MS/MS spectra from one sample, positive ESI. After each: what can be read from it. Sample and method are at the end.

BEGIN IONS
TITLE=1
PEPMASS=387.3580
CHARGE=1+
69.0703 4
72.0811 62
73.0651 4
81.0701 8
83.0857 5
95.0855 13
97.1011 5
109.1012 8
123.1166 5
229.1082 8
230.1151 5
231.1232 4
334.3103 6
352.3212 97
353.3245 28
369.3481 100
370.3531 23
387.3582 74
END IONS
C22H47N2O3+; most likely C22H46N2O3 as [M+H]+. No structure assigned. Observed at 272 s.
Chance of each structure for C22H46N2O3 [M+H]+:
- CCCCCCCCC(O)C(O)CCCCCCCC(=O)NCCCCN (in silico), p=0.11
- something else, p=0.89
Peak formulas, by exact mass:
- 69.0703: C5H9+
- 72.0811: C4H10N+
- 73.0651: C4H9O+
- 81.0701: C6H9+
- 83.0857: C6H11+
- 95.0855: C7H11+
- 97.1011: C7H13+
- 109.1012: C8H13+
- 123.1166: C9H15+
- 334.3103: C22H40NO+ loss of 2 H2O + NH3
- 352.3212: C22H42NO2+ loss of H2O + NH3
- 369.3481: C22H45N2O2+ loss of H2O
- 387.3582: C22H47N2O3+ precursor

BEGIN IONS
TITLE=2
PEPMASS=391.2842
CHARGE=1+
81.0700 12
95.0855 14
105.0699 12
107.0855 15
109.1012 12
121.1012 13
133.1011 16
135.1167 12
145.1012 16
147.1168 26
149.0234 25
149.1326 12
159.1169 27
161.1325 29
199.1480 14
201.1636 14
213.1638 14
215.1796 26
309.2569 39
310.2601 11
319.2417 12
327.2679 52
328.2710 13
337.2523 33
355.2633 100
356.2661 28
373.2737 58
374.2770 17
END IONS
C24H38O4, seen as [M+H]+. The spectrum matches 12-Ketolithocholic acid, CC(CCC(=O)O)C1CCC2C3CCC4CC(O)CCC4(C)C3CC(=O)C12C (MSI level 2). Observed at 273 s.
Peak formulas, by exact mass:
- 95.0855: C7H11+
- 105.0699: C8H9+
- 107.0855: C8H11+
- 109.1012: C8H13+
- 121.1012: C9H13+
- 133.1011: C10H13+
- 135.1167: C10H15+
- 145.1012: C11H13+
- 147.1168: C11H15+
- 149.1326: C11H17+
- 159.1169: C12H15+
- 161.1325: C12H17+
- 199.1480: C15H19+
- 201.1636: C15H21+
- 213.1638: C16H21+
- 215.1796: C16H23+
- 309.2569: C23H33+ loss of CH6O4
- 319.2417: C24H31+ loss of H8O4
- 327.2679: C23H35O+ loss of CH2O2 + H2O
- 337.2523: C24H33O+ loss of 3 H2O
- 355.2633: C24H35O2+ loss of 2 H2O
- 373.2737: C24H37O3+ loss of H2O

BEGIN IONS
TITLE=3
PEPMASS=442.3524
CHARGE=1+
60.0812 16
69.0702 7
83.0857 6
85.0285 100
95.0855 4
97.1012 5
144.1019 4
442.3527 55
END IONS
Lipid: CAR 18:1;O (C25H47NO5, [M+H]+). Observed at 274 s.
Peak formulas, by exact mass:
- 60.0812: C3H10N+
- 69.0702: C5H9+
- 83.0857: C6H11+
- 85.0285: C4H5O2+
- 95.0855: C7H11+
- 97.1012: C7H13+
- 144.1019: C7H14NO2+
- 442.3527: C25H48NO5+ precursor

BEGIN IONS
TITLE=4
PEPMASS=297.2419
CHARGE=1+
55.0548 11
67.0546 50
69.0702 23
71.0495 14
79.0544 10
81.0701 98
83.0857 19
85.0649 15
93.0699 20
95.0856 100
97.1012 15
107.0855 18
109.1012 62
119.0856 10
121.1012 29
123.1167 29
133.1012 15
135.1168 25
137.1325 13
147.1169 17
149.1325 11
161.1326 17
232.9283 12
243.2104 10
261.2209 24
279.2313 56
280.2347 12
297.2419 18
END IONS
Composition C18H33O3+; not identified further. Observed at 277 s.
Peak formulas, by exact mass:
- 55.0548: C4H7+
- 67.0546: C5H7+
- 69.0702: C5H9+
- 71.0495: C4H7O+
- 79.0544: C6H7+
- 81.0701: C6H9+
- 83.0857: C6H11+
- 85.0649: C5H9O+
- 93.0699: C7H9+
- 95.0856: C7H11+
- 97.1012: C7H13+
- 107.0855: C8H11+
- 109.1012: C8H13+
- 119.0856: C9H11+
- 121.1012: C9H13+
- 123.1167: C9H15+
- 133.1012: C10H13+
- 135.1168: C10H15+
- 137.1325: C10H17+
- 147.1169: C11H15+
- 149.1325: C11H17+
- 161.1326: C12H17+
- 243.2104: C18H27+ loss of 3 H2O
- 261.2209: C18H29O+ loss of 2 H2O
- 279.2313: C18H31O2+ loss of H2O
- 297.2419: C18H33O3+ precursor

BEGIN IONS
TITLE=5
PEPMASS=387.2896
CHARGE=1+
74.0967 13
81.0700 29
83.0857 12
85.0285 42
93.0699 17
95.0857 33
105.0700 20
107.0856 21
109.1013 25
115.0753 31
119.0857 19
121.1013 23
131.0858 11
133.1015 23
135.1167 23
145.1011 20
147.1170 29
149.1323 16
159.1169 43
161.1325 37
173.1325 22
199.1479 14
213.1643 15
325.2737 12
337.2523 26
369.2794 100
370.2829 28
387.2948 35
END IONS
Composition C25H39O3+; not identified further. Class: Steroids and steroid derivatives. Observed at 277 s.
Peak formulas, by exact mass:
- 81.0700: C6H9+
- 83.0857: C6H11+
- 85.0285: C4H5O2+
- 93.0699: C7H9+
- 95.0857: C7H11+
- 105.0700: C8H9+
- 107.0856: C8H11+
- 109.1013: C8H13+
- 115.0753: C6H11O2+
- 119.0857: C9H11+
- 121.1013: C9H13+
- 131.0858: C10H11+
- 133.1015: C10H13+
- 135.1167: C10H15+
- 145.1011: C11H13+
- 147.1170: C11H15+
- 149.1323: C11H17+
- 159.1169: C12H15+
- 161.1325: C12H17+
- 173.1325: C13H17+
- 199.1479: C15H19+
- 213.1643: C16H21+
- 337.2523: C24H33O+ loss of CH6O2
- 369.2794: C25H37O2+ loss of H2O

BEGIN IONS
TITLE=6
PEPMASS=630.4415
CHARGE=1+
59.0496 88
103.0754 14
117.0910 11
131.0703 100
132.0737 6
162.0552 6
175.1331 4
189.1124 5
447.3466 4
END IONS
C30H64NO12+; most likely C30H60O12 as [M+NH4]+. No structure assigned. Observed at 277 s.
Chance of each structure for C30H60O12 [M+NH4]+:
- CC(O)COC(C)COC(C)COC(C)COC(C)COC(C)COC(C)COC(C)COC(C)COC(C)C(=O)O (in silico), p=0.11
- CC(O)COC(C)COC(C)COC(C)COC(C)COC(C)COC(C)COC(C)COC(C)COCCC(=O)O, p=0.04
- something else, p=0.85
Peak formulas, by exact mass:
- 59.0496: C3H7O+
- 103.0754: C5H11O2+
- 117.0910: C6H13O2+
- 131.0703: C6H11O3+
- 162.0552: C9H8NO2+
- 175.1331: C9H19O3+
- 189.1124: C9H17O4+

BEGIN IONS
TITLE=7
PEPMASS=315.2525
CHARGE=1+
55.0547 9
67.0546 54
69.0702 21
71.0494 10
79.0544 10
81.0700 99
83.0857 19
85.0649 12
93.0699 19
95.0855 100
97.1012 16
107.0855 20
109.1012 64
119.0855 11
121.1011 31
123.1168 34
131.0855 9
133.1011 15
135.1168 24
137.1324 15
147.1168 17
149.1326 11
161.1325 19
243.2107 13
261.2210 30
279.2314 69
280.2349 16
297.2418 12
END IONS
C18H35O4+; most likely C18H34O4 as [M+H]+. No structure assigned. Observed at 278 s.
Chance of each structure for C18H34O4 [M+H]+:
- 18-hydroxy-(9,10)-epoxy-octadecanoate, O=C(O)CCCCCCCC1OC1CCCCCCCCO, p=0.10
- something else, p=0.90
Peak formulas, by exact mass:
- 55.0547: C4H7+
- 67.0546: C5H7+
- 69.0702: C5H9+
- 71.0494: C4H7O+
- 79.0544: C6H7+
- 81.0700: C6H9+
- 83.0857: C6H11+
- 85.0649: C5H9O+
- 93.0699: C7H9+
- 95.0855: C7H11+
- 97.1012: C7H13+
- 107.0855: C8H11+
- 109.1012: C8H13+
- 119.0855: C9H11+
- 121.1011: C9H13+
- 123.1168: C9H15+
- 131.0855: C10H11+
- 133.1011: C10H13+
- 135.1168: C10H15+
- 137.1324: C10H17+
- 147.1168: C11H15+
- 149.1326: C11H17+
- 161.1325: C12H17+
- 243.2107: C18H27+ loss of H8O4
- 261.2210: C18H29O+ loss of 3 H2O
- 279.2314: C18H31O2+ loss of 2 H2O
- 297.2418: C18H33O3+ loss of H2O

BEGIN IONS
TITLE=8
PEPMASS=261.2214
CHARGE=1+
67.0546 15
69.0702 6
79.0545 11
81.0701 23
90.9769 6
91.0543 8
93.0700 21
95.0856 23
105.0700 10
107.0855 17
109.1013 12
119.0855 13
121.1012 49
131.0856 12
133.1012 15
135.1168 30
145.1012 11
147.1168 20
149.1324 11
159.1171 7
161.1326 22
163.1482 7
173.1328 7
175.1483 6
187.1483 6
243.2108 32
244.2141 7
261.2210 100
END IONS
Composition C18H29O+; not identified further. Class: Fatty Acyls. Observed at 279 s.
Peak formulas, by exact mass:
- 67.0546: C5H7+
- 69.0702: C5H9+
- 79.0545: C6H7+
- 81.0701: C6H9+
- 91.0543: C7H7+
- 93.0700: C7H9+
- 95.0856: C7H11+
- 105.0700: C8H9+
- 107.0855: C8H11+
- 109.1013: C8H13+
- 119.0855: C9H11+
- 121.1012: C9H13+
- 131.0856: C10H11+
- 133.1012: C10H13+
- 135.1168: C10H15+
- 145.1012: C11H13+
- 147.1168: C11H15+
- 149.1324: C11H17+
- 159.1171: C12H15+
- 161.1326: C12H17+
- 163.1482: C12H19+ loss of C6H10O
- 173.1328: C13H17+ loss of C5H12O
- 175.1483: C13H19+ loss of C5H10O
- 187.1483: C14H19+ loss of C4H10O
- 243.2108: C18H27+ loss of H2O
- 261.2210: C18H29O+ precursor

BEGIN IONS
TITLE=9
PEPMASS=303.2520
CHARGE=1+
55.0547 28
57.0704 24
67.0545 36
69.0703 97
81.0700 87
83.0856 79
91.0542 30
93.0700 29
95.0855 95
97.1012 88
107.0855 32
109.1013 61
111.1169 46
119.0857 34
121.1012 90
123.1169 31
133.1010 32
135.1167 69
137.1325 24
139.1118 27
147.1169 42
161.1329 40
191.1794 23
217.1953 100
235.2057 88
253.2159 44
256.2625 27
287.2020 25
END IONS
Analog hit: Nephrosteranic acid | CCCCCCCCCCCC1OC(=O)C(C)C1C(=O)O | [M+H]+ | delta +4.0313 | +H4. Likely C17H34O4, observed as [M+H]+. Treat the relationship as a lead only. Observed at 281 s.
Peak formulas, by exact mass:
- 55.0547: C4H7+
- 57.0704: C4H9+
- 67.0545: C5H7+
- 69.0703: C5H9+
- 81.0700: C6H9+
- 83.0856: C6H11+
- 91.0542: C7H7+
- 93.0700: C7H9+
- 95.0855: C7H11+
- 97.1012: C7H13+
- 107.0855: C8H11+
- 109.1013: C8H13+
- 111.1169: C8H15+
- 119.0857: C9H11+
- 121.1012: C9H13+
- 123.1169: C9H15+
- 133.1010: C10H13+
- 135.1167: C10H15+
- 137.1325: C10H17+
- 147.1169: C11H15+
- 161.1329: C12H17+
- 217.1953: C16H25+ loss of CH10O4
- 235.2057: C16H27O+ loss of CH8O3

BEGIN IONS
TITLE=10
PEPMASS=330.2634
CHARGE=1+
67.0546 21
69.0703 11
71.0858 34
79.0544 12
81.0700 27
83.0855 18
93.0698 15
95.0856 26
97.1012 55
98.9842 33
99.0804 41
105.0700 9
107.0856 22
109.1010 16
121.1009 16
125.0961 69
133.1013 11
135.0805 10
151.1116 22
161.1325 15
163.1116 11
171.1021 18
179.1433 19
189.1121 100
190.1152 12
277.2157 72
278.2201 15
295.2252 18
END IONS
C18H36NO4+; most likely C18H32O4 as [M+NH4]+. No structure assigned. Class: Fatty Acyls. Observed at 282 s.
Peak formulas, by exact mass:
- 67.0546: C5H7+
- 69.0703: C5H9+
- 71.0858: C5H11+
- 79.0544: C6H7+
- 81.0700: C6H9+
- 83.0855: C6H11+
- 93.0698: C7H9+
- 95.0856: C7H11+
- 97.1012: C7H13+
- 99.0804: C6H11O+
- 105.0700: C8H9+
- 107.0856: C8H11+
- 109.1010: C8H13+
- 121.1009: C9H13+
- 125.0961: C8H13O+
- 133.1013: C10H13+
- 135.0805: C9H11O+
- 151.1116: C10H15O+
- 161.1325: C12H17+
- 163.1116: C11H15O+
- 171.1021: C9H15O3+
- 179.1433: C12H19O+
- 189.1121: C9H17O4+
- 277.2157: C18H29O2+ loss of 2 H2O + NH3
- 295.2252: C18H31O3+ loss of H2O + NH3

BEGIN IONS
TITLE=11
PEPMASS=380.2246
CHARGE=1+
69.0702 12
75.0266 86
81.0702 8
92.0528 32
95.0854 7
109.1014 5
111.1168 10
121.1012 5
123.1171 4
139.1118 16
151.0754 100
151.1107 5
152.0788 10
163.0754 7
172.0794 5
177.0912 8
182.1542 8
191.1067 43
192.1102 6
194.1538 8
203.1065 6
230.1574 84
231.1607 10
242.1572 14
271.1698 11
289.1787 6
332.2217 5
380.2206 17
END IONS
C21H34NO3S+; most likely C21H33NO3S as [M+H]+. No structure assigned. Class: Benzopyrans. Observed at 282 s.
Chance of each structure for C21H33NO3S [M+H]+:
- CSCCNC(=O)C(C)CCCC1(C)CCc2cc(O)c(C)c(C)c2O1 (in silico), p=0.21
- something else, p=0.79
Peak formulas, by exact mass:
- 69.0702: C5H9+
- 75.0266: C3H7S+
- 81.0702: C6H9+
- 92.0528: C3H10NS+
- 95.0854: C7H11+
- 109.1014: C8H13+
- 111.1168: C8H15+
- 121.1012: C9H13+
- 123.1171: C9H15+
- 139.1118: C9H15O+
- 151.0754: C9H11O2+
- 163.0754: C10H11O2+
- 172.0794: C8H14NOS+
- 177.0912: C11H13O2+
- 182.1542: C11H20NO+
- 191.1067: C12H15O2+
- 194.1538: C12H20NO+
- 203.1065: C13H15O2+
- 230.1574: C12H24NOS+
- 242.1572: C13H24NOS+
- 271.1698: C18H23O2+
- 289.1787: C18H25O3+ loss of C3H9NS
- 332.2217: C20H30NO3+ loss of CH4S

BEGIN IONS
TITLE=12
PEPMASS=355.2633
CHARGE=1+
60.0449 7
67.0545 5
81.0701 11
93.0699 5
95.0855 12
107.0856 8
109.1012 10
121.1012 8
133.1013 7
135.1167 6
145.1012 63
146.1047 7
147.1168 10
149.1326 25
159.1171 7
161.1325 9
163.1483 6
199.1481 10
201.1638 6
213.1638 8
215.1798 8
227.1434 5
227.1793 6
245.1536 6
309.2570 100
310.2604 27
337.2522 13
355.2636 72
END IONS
Composition C24H35O2+; not identified further. Class: Steroids and steroid derivatives. May be an in-source fragment. Observed at 283 s.
Peak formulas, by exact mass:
- 67.0545: C5H7+
- 81.0701: C6H9+
- 93.0699: C7H9+
- 95.0855: C7H11+
- 107.0856: C8H11+
- 109.1012: C8H13+
- 121.1012: C9H13+
- 133.1013: C10H13+
- 135.1167: C10H15+
- 145.1012: C11H13+
- 147.1168: C11H15+
- 149.1326: C11H17+
- 159.1171: C12H15+
- 161.1325: C12H17+
- 163.1483: C12H19+
- 199.1481: C15H19+
- 201.1638: C15H21+
- 213.1638: C16H21+
- 215.1798: C16H23+
- 227.1434: C16H19O+
- 227.1793: C17H23+
- 245.1536: C16H21O2+
- 309.2570: C23H33+ loss of CH2O2
- 337.2522: C24H33O+ loss of H2O
- 355.2636: C24H35O2+ precursor

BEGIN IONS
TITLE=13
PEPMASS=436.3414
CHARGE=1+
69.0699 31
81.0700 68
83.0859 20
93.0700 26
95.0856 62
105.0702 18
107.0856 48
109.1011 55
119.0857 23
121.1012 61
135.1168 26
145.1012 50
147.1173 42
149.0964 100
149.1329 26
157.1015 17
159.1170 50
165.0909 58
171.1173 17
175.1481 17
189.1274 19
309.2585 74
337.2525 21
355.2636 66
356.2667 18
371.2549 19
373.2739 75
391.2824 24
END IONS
Composition C26H46NO4+; not identified further. Observed at 285 s.
Peak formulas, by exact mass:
- 69.0699: C5H9+
- 81.0700: C6H9+
- 83.0859: C6H11+
- 93.0700: C7H9+
- 95.0856: C7H11+
- 105.0702: C8H9+
- 107.0856: C8H11+
- 109.1011: C8H13+
- 119.0857: C9H11+
- 121.1012: C9H13+
- 135.1168: C10H15+
- 145.1012: C11H13+
- 147.1173: C11H15+
- 149.0964: C10H13O+
- 149.1329: C11H17+
- 157.1015: C12H13+
- 159.1170: C12H15+
- 165.0909: C10H13O2+
- 171.1173: C13H15+
- 175.1481: C13H19+
- 189.1274: C13H17O+
- 309.2585: C23H33+
- 337.2525: C24H33O+ loss of C2H13NO3
- 355.2636: C24H35O2+ loss of C2H11NO2
- 373.2739: C24H37O3+ loss of C2H9NO
- 391.2824: C24H39O4+ loss of C2H7N

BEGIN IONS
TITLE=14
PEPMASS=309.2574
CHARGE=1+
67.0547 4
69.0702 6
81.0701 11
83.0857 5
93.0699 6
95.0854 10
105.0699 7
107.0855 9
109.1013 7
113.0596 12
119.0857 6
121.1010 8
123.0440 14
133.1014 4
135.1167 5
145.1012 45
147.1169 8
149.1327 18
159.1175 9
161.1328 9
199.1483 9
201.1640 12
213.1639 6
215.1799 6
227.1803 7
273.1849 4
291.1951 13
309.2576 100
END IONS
Composition C23H33+; not identified further. May be an in-source fragment. Observed at 285 s.
Peak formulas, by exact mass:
- 67.0547: C5H7+
- 69.0702: C5H9+
- 81.0701: C6H9+
- 83.0857: C6H11+
- 93.0699: C7H9+
- 95.0854: C7H11+
- 105.0699: C8H9+
- 107.0855: C8H11+
- 109.1013: C8H13+
- 119.0857: C9H11+
- 121.1010: C9H13+
- 133.1014: C10H13+
- 135.1167: C10H15+
- 145.1012: C11H13+
- 147.1169: C11H15+
- 149.1327: C11H17+
- 159.1175: C12H15+
- 161.1328: C12H17+
- 199.1483: C15H19+
- 201.1640: C15H21+
- 213.1639: C16H21+ loss of C7H12
- 215.1799: C16H23+ loss of C7H10
- 227.1803: C17H23+ loss of C6H10
- 309.2576: C23H33+ precursor

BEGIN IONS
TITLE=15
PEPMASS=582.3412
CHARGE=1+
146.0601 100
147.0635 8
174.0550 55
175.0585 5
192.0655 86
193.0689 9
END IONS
Composition C34H48NO7+; not identified further. Class: Steroids and steroid derivatives. Observed at 285 s.
Peak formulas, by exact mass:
- 146.0601: C9H8NO+
- 174.0550: C10H8NO2+
- 192.0655: C10H10NO3+

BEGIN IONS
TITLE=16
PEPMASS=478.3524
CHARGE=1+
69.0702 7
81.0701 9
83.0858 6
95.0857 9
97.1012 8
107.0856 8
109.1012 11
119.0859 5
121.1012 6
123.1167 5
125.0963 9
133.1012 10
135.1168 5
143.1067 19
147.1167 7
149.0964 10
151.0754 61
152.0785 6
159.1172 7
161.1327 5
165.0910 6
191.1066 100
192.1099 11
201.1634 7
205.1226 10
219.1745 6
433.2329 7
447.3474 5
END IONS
C28H48NO5+; most likely C28H44O5 as [M+NH4]+. No structure assigned. Class: Prenol lipids. Observed at 287 s.
Peak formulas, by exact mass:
- 69.0702: C5H9+
- 81.0701: C6H9+
- 83.0858: C6H11+
- 95.0857: C7H11+
- 97.1012: C7H13+
- 107.0856: C8H11+
- 109.1012: C8H13+
- 119.0859: C9H11+
- 121.1012: C9H13+
- 123.1167: C9H15+
- 125.0963: C8H13O+
- 133.1012: C10H13+
- 135.1168: C10H15+
- 143.1067: C8H15O2+
- 147.1167: C11H15+
- 149.0964: C10H13O+
- 151.0754: C9H11O2+
- 159.1172: C12H15+
- 161.1327: C12H17+
- 165.0910: C10H13O2+
- 191.1066: C12H15O2+
- 201.1634: C15H21+
- 205.1226: C13H17O2+
- 219.1745: C15H23O+

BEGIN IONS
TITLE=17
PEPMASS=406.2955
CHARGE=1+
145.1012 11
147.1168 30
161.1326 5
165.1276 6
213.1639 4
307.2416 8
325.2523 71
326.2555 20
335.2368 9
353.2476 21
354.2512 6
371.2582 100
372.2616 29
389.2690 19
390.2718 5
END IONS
C24H40NO4+; most likely C24H36O4 as [M+NH4]+. No structure assigned. Observed at 287 s.
Chance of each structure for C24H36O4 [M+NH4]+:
- 3,12-Diketocholanic acid, CC(CCC(=O)O)C1CCC2C3CCC4CC(=O)CCC4(C)C3CC(=O)C12C, p=0.45
- 3,7-Diketocholanic acid, CC(CCC(=O)O)C1CCC2C3C(=O)CC4CC(=O)CCC4(C)C3CCC12C, p=0.07
- something else, p=0.48
Peak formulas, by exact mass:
- 145.1012: C11H13+
- 147.1168: C11H15+
- 161.1326: C12H17+
- 165.1276: C11H17O+
- 213.1639: C16H21+
- 307.2416: C23H31+ loss of CH9NO4
- 325.2523: C23H33O+ loss of CH7NO3
- 335.2368: C24H31O+ loss of H9NO3
- 353.2476: C24H33O2+ loss of 2 H2O + NH3
- 371.2582: C24H35O3+ loss of H2O + NH3
- 389.2690: C24H37O4+ loss of NH3

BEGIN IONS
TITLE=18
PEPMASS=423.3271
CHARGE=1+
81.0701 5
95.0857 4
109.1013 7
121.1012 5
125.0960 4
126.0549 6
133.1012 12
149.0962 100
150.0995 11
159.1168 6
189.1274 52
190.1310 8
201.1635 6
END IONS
Composition C29H43O2+; not identified further. Class: Prenol lipids. Observed at 288 s.
Peak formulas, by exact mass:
- 81.0701: C6H9+
- 95.0857: C7H11+
- 109.1013: C8H13+
- 121.1012: C9H13+
- 125.0960: C8H13O+
- 133.1012: C10H13+
- 149.0962: C10H13O+
- 159.1168: C12H15+
- 189.1274: C13H17O+
- 201.1635: C15H21+

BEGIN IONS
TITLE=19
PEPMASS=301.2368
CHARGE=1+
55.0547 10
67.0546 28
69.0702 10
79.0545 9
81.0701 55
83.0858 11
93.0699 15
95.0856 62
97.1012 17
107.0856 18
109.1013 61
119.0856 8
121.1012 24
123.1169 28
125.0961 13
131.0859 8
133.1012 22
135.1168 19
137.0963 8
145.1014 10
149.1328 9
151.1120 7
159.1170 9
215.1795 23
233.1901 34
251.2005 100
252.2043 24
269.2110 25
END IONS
C17H33O4+; most likely C17H32O4 as [M+H]+. No structure assigned. Class: Fatty Acyls. Observed at 289 s.
Chance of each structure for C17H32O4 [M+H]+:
- methyl 16-hydroxy-9-oxohexadecanoate, COC(=O)CCCCCCCC(=O)CCCCCCCO, p=0.49
- methyl 16-hydroxy-8-oxohexadecanoate, COC(=O)CCCCCCC(=O)CCCCCCCCO, p=0.05
- something else, p=0.46
Peak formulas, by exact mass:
- 55.0547: C4H7+
- 67.0546: C5H7+
- 69.0702: C5H9+
- 79.0545: C6H7+
- 81.0701: C6H9+
- 83.0858: C6H11+
- 93.0699: C7H9+
- 95.0856: C7H11+
- 97.1012: C7H13+
- 107.0856: C8H11+
- 109.1013: C8H13+
- 119.0856: C9H11+
- 121.1012: C9H13+
- 123.1169: C9H15+
- 125.0961: C8H13O+
- 131.0859: C10H11+
- 133.1012: C10H13+
- 135.1168: C10H15+
- 137.0963: C9H13O+
- 145.1014: C11H13+
- 149.1328: C11H17+
- 151.1120: C10H15O+
- 159.1170: C12H15+
- 215.1795: C16H23+ loss of CH10O4
- 233.1901: C16H25O+ loss of CH8O3
- 251.2005: C16H27O2+ loss of CH6O2
- 269.2110: C16H29O3+ loss of CH4O

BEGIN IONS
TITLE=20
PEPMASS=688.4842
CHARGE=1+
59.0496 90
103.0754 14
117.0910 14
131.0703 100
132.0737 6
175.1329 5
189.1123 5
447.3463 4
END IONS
C33H70NO13+; most likely C33H66O13 as [M+NH4]+. No structure assigned. Class: Organooxygen compounds. Observed at 291 s.
Chance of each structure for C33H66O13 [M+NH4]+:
- CC(O)COC(C)COC(C)COC(C)COC(C)COC(C)COC(C)COC(C)COC(C)COC(C)COC(C)C(=O)O (in silico), p=0.10
- CC(O)COC(C)COC(C)COC(C)COC(C)COC(C)COC(C)COC(C)COC(C)COC(C)COCCC(=O)O, p=0.08
- something else, p=0.82
Peak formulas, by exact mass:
- 59.0496: C3H7O+
- 103.0754: C5H11O2+
- 117.0910: C6H13O2+
- 131.0703: C6H11O3+
- 175.1329: C9H19O3+
- 189.1123: C9H17O4+

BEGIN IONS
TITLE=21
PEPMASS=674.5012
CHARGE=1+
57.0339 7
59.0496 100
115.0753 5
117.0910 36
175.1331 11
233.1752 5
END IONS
[M+NH4]+ of C33H68O12: PPG (11), CC(O)COC(C)COC(C)COC(C)COC(C)COC(C)COC(C)COC(C)COC(C)COC(C)COC(C)CO. Class: Organooxygen compounds. Observed at 292 s.
Chance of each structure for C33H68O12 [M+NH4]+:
- PPG (11), CC(O)COC(C)COC(C)COC(C)COC(C)COC(C)COC(C)COC(C)COC(C)COC(C)COC(C)CO, p=0.94
- something else, p=0.06
Peak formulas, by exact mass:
- 57.0339: C3H5O+
- 59.0496: C3H7O+
- 115.0753: C6H11O2+
- 117.0910: C6H13O2+
- 175.1331: C9H19O3+
- 233.1752: C12H25O4+

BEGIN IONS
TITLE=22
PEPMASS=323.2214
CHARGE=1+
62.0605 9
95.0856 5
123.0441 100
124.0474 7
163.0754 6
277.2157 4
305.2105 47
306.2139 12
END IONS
Composition C19H31O4+; not identified further. Observed at 294 s.
Peak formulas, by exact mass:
- 95.0856: C7H11+
- 123.0441: C7H7O2+
- 163.0754: C10H11O2+
- 277.2157: C18H29O2+ loss of CH2O2
- 305.2105: C19H29O3+ loss of H2O

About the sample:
Source: Mus musculus
Acquired on: Q Exactive
Preparation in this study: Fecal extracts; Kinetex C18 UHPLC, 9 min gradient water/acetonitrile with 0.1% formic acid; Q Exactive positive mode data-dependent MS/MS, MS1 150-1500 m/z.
Strain: C57BL/6N
Material: feces
Method: C18 UHPLC, Q Exactive, positive mode
Title: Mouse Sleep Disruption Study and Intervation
Tags: Sleep Disruption
